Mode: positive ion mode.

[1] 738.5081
81.0701	0.13 = C6H9+,
83.0858	0.10 = C6H11+,
85.1012	0.04,
93.0700	0.04 = C7H9+,
95.0857	0.18 = C7H11+,
97.1013	0.09 = C7H13+,
107.0856	0.03,
109.1014	0.08 = C8H13+,
111.1169	0.04,
120.9663	0.74,
121.1013	0.07 = C9H13+,
123.1168	0.05 = C9H15+,
135.1171	0.08 = C10H15+,
164.0085	1.00 = C2H8NNaO4P+,
237.2228	0.04,
311.2587	0.03,
413.2073	0.04,
549.4883	0.56 = C35H65O4+,
575.5038	0.30 = C37H67O4+,
597.4858	0.46,
695.4630	0.24 = C37H69NaO8P+,
738.5056	0.31 = C39H74NNaO8P+ (precursor)
ID: Likely formula C39H74NO8P ([M+Na]+, ion C39H74NNaO8P+). It comes off at 337 s.

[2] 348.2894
81.0703	0.02,
82.0654	0.07 = C5H8N+,
83.0494	0.11 = C5H7O+,
83.0859	0.01,
85.1016	0.01,
95.0493	1.00 = C6H7O+,
95.0855	0.01,
110.0602	0.27 = C6H8NO+,
123.1169	0.01,
266.2484	0.02,
348.2899	0.11 = C22H38NO2+ (precursor)
ID: Ion formula C22H38NO2+; adduct and structure open. It comes off at 337 s.

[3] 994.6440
84.0449	0.31 = C4H6NO+,
86.0967	1.00 = C5H12N+,
102.0550	0.11 = C4H8NO2+,
149.1566	0.06,
199.1799	0.43 = C11H23N2O+,
201.1236	0.26 = C9H17N2O3+,
212.1993	0.07,
227.1761	0.32 = C12H23N2O2+,
324.2168	0.08 = C18H30NO4+,
328.1871	0.14,
342.2285	0.24,
395.2681	0.07,
441.2698	0.21,
455.3132	0.13,
543.1254	0.07,
553.4056	0.07,
561.3239	0.06,
568.3922	0.10 = C25H54N5O9+,
640.9905	0.07,
671.4315	0.33,
926.7944	0.07,
927.5687	0.08
ID: Likely formula C50H87N7O13 ([M+H]+, ion C50H88N7O13+). It comes off at 338 s.
Ranked candidates for C50H87N7O13 [M+H]+: CC(C)CCCCCCCC1CC(=O)NC(CCC(=O)O)C(=O)NC(CC(C)C)C(=O)NC(CC(C)C)C(=O)NC(C(C)C)C(=O)NC(CC(=O)O)C(=O)NC(CC(C)C)C(=O)NC(C(C)C)C(=O)O1 (46%); CCC(C)CCCCCCC1CC(=O)NC(CCC(=O)O)C(=O)NC(CC(C)C)C(=O)NC(CC(C)C)C(=O)NC(C(C)C)C(=O)NC(CC(=O)O)C(=O)NC(CC(C)C)C(=O)NC(C(C)C)C(=O)O1 (12%); Lipopeptide NO, CC(C)CCCCCCC1CC(=O)NC(CCC(=O)O)C(=O)NC(CC(C)C)C(=O)NC(CC(C)C)C(=O)NC(C(C)C)C(=O)NC(CC(=O)O)C(=O)NC(CC(C)C)C(=O)NC(CC(C)C)C(=O)O1 (5%); other (37%)

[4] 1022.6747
84.0445	0.23 = C4H6NO+,
86.0965	1.00 = C5H12N+,
102.0549	0.15 = C4H8NO2+,
130.0499	0.09 = C5H8NO3+,
183.1127	0.08 = C9H15N2O2+,
185.1649	0.15 = C10H21N2O+,
199.1804	0.33 = C11H23N2O+,
201.1232	0.27 = C9H17N2O3+,
213.1599	0.07 = C11H21N2O2+,
227.1755	0.30 = C12H23N2O2+,
229.1183	0.14 = C10H17N2O4+,
231.1703	0.08 = C11H23N2O3+,
240.2321	0.08 = C15H30NO+,
328.1865	0.18 = C15H26N3O5+,
342.2022	0.06 = C16H28N3O5+,
352.2485	0.20,
370.2589	0.23,
441.2714	0.16,
465.3321	0.07,
483.3430	0.10,
596.4272	0.07,
671.4341	0.24
ID: Likely formula C52H91N7O13 ([M+H]+, ion C52H92N7O13+). It comes off at 347 s.
Ranked candidates for C52H91N7O13 [M+H]+: CC(C)CCCCCCCCCC1CC(=O)NC(CCC(=O)O)C(=O)NC(CC(C)C)C(=O)NC(CC(C)C)C(=O)NC(C(C)C)C(=O)NC(CC(=O)O)C(=O)NC(CC(C)C)C(=O)NC(C(C)C)C(=O)O1 (44%); CCC(C)CCCCCCCCC1CC(=O)NC(CCC(=O)O)C(=O)NC(CC(C)C)C(=O)NC(CC(C)C)C(=O)NC(C(C)C)C(=O)NC(CC(=O)O)C(=O)NC(CC(C)C)C(=O)NC(C(C)C)C(=O)O1 (12%); CCCCCCCCCCCCCC1OC(=O)C(CC(C)C)NC(=O)C(CC(C)C)NC(=O)C(CC(=O)O)NC(=O)C(C(C)C)NC(=O)C(CC(C)C)NC(=O)C(C(C)C)NC(=O)C(CCC(=O)O)NC1=O (4%); other (40%)

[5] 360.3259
85.1013	0.01,
95.0854	0.03,
105.0699	1.00 = C8H9+,
122.0965	0.71 = C8H12N+,
163.0751	0.03,
217.1327	0.01,
256.2624	0.01,
360.3262	0.83 = C24H42NO+ (precursor)
ID: Likely formula C24H41NO ([M+H]+, ion C24H42NO+). Class: Fatty Acyls. It comes off at 354 s.
Ranked candidates for C24H41NO [M+H]+: C16 0 N-Acyl 2-phenylethylamine, CCCCCCCCCCCCCCCC(=O)NCCc1ccccc1 (30%); other (70%)

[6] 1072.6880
79.1115	0.03,
205.0605	0.03 = C10H9N2O3+,
320.2307	0.19 = C16H31N3NaO2+,
365.2515	0.06,
366.2360	0.05,
375.2706	0.04,
391.2688	0.32,
435.8761	0.04,
463.2529	0.06,
481.2632	0.18,
481.9457	0.04,
594.3503	0.08,
618.2909	0.04,
707.4292	0.05,
756.5159	0.06,
821.5497	0.04,
1072.6868	1.00 = C54H95N7NaO13+ (precursor)
ID: Surfactin D, CC(C)CCCCCCCCCCC1CC(=O)NC(CCC(=O)O)C(=O)NC(CC(C)C)C(=O)NC(CC(C)C)C(=O)NC(C(C)C)C(=O)NC(CC(=O)O)C(=O)NC(CC(C)C)C(=O)NC(CC(C)C)C(=O)O1 or a close isomer (C54H95N7O13, [M+Na]+). Class: Peptidomimetics. It comes off at 358 s.
Ranked candidates for C54H95N7O13 [M+Na]+: Surfactin D, CC(C)CCCCCCCCCCC1CC(=O)NC(CCC(=O)O)C(=O)NC(CC(C)C)C(=O)NC(CC(C)C)C(=O)NC(C(C)C)C(=O)NC(CC(=O)O)C(=O)NC(CC(C)C)C(=O)NC(CC(C)C)C(=O)O1 (8%); CCCC1NC(=O)C(CCC(=O)O)NC(=O)CC(CCCCCCCCCCCC(C)C)OC(=O)C(C(C)C)NC(=O)C(CC(C)C)NC(=O)C(CC(=O)O)NC(=O)C(CC(C)C)NC(=O)C(CC(C)C)NC1=O (4%); other (88%)

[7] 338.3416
81.0701	0.26 = C6H9+,
83.0857	0.44 = C6H11+,
85.1013	0.16 = C6H13+,
93.0698	0.12 = C7H9+,
95.0856	0.32 = C7H11+,
97.0648	0.10 = C6H9O+,
97.1012	0.44 = C7H13+,
107.0858	0.13 = C8H11+,
109.1012	0.20 = C8H13+,
111.0806	0.14 = C7H11O+,
111.1169	0.20 = C8H15+,
114.0915	0.15 = C6H12NO+,
121.1011	0.22 = C9H13+,
123.1168	0.12 = C9H15+,
125.0961	0.13 = C8H13O+,
135.1170	0.21 = C10H15+,
149.1325	0.15 = C11H17+,
163.1488	0.12 = C12H19+,
177.1636	0.11 = C13H21+,
303.3041	0.34 = C22H39+,
321.3157	0.40 = C22H41O+,
338.3417	1.00 = C22H44NO+ (precursor)
ID: Likely formula C22H43NO ([M+H]+, ion C22H44NO+). It comes off at 370 s.

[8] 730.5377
79.0547	0.03,
81.0700	0.15 = C6H9+,
83.0857	0.11 = C6H11+,
93.0698	0.06 = C7H9+,
95.0856	0.19 = C7H11+,
97.1012	0.09 = C7H13+,
107.0860	0.04 = C8H11+,
109.1013	0.10 = C8H13+,
111.1172	0.04,
121.1012	0.09 = C9H13+,
123.1172	0.03,
135.1170	0.07 = C10H15+,
149.1331	0.04,
151.1487	0.01,
163.1490	0.01,
184.0731	0.06 = C5H15NO4P+,
251.2357	0.01,
265.2529	0.03,
294.2796	0.04 = C19H36NO+,
325.2746	0.01,
589.5194	1.00 = C38H69O4+
ID: Ion formula C40H77NO8P+; adduct and structure open. It comes off at 460 s.

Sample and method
Organisms in the study include: Pseudomonas, Bacillus
Instrument: Q Exactive
Time: 96 hours
Medium: LB
Title: Pseud Bac timecourse
